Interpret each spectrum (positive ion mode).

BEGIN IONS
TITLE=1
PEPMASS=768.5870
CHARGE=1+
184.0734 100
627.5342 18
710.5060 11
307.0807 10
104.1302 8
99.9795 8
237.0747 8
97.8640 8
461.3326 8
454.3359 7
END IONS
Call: Level 3: PC O-36:4 | C44H82NO7P | [M+H]+. Sum composition; the individual chains are not resolved. Retention 12.6 min.
Peaks:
627.5342 = C41H71O4+
184.0734 = C5H15NO4P+

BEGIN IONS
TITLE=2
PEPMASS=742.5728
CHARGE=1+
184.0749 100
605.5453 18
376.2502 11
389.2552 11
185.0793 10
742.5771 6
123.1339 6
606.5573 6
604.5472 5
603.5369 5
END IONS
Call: Lipid: PC O-34:3 (C42H80NO7P, [M+H]+). Retention 8.0 min.
Peaks:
742.5771 = C42H81NO7P+ (precursor)
606.5573 = C35H77NO4P+
603.5369 = C39H71O4+
376.2502 = C22H34NO4+
184.0749 = C12H10NO+

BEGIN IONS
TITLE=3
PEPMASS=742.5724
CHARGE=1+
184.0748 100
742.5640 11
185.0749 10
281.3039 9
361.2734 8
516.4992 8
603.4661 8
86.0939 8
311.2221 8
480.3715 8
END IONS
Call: [M+H]+ of PC O-34:3, C42H80NO7P (rule-based lipid annotation). Only the total of carbons and double bonds is known. Retention 12.6 min.
Peaks:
516.4992 = C31H66NO4+
361.2734 = C23H37O3+
311.2221 = C18H31O4+
184.0748 = C12H10NO+

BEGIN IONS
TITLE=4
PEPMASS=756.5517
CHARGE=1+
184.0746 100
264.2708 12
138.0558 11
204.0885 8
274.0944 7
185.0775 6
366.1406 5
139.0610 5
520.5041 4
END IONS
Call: Lipid: PC 34:3 (C42H78NO8P, [M+H]+). Sum composition; the individual chains are not resolved. Retention 8.3 min.
Peaks:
184.0746 = C12H10NO+
138.0558 = C7H8NO2+

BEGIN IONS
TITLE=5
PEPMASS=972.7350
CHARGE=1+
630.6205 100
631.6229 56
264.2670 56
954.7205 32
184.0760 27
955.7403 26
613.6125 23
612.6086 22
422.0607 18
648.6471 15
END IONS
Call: Likely formula C54H101NO13 ([M+H]+, ion C54H102NO13+). (p = 0.97). Retention 13.3 min.
Peaks:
954.7205 = C54H100NO12+ (H2O lost)
630.6205 = C42H80NO2+
613.6125 = C39H81O4+
612.6086 = C42H78NO+
264.2670 = C18H34N+
184.0760 = C12H10NO+

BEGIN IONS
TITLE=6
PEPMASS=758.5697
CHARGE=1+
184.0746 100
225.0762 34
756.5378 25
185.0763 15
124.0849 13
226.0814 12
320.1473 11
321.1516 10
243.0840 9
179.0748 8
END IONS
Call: [M+H]+ of PC 34:2, C42H80NO8P. (p = 1.00). Retention 11.7 min.
Peaks:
225.0762 = C11H13O5+
184.0746 = C12H10NO+

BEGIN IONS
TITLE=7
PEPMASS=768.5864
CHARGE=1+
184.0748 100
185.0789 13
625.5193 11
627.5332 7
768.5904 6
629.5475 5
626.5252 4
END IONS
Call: Level 3: PC O-36:4 | C44H82NO7P | [M+H]+. Retention 8.6 min.
Peaks:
768.5904 = C44H83NO7P+ (precursor)
629.5475 = C41H73O4+
627.5332 = C41H71O4+
184.0748 = C12H10NO+

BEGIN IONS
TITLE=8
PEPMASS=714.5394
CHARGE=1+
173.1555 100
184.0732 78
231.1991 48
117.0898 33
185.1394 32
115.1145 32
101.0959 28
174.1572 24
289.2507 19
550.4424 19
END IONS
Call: Level 3: PC O-32:3 | C40H76NO7P | [M+H]+. Retention 11.5 min.
Peaks:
289.2507 = C20H33O+
231.1991 = C16H25N+•
184.0732 = C5H15NO4P+
117.0898 = C6H13O2+
101.0959 = C6H13O+

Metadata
Species named by the depositors: Pseudomonas aeruginosa group
Instrument: maXis
Health: cystic fibrosis
Material: sputum (uncultured)
Dataset: WinCF pH Experiments
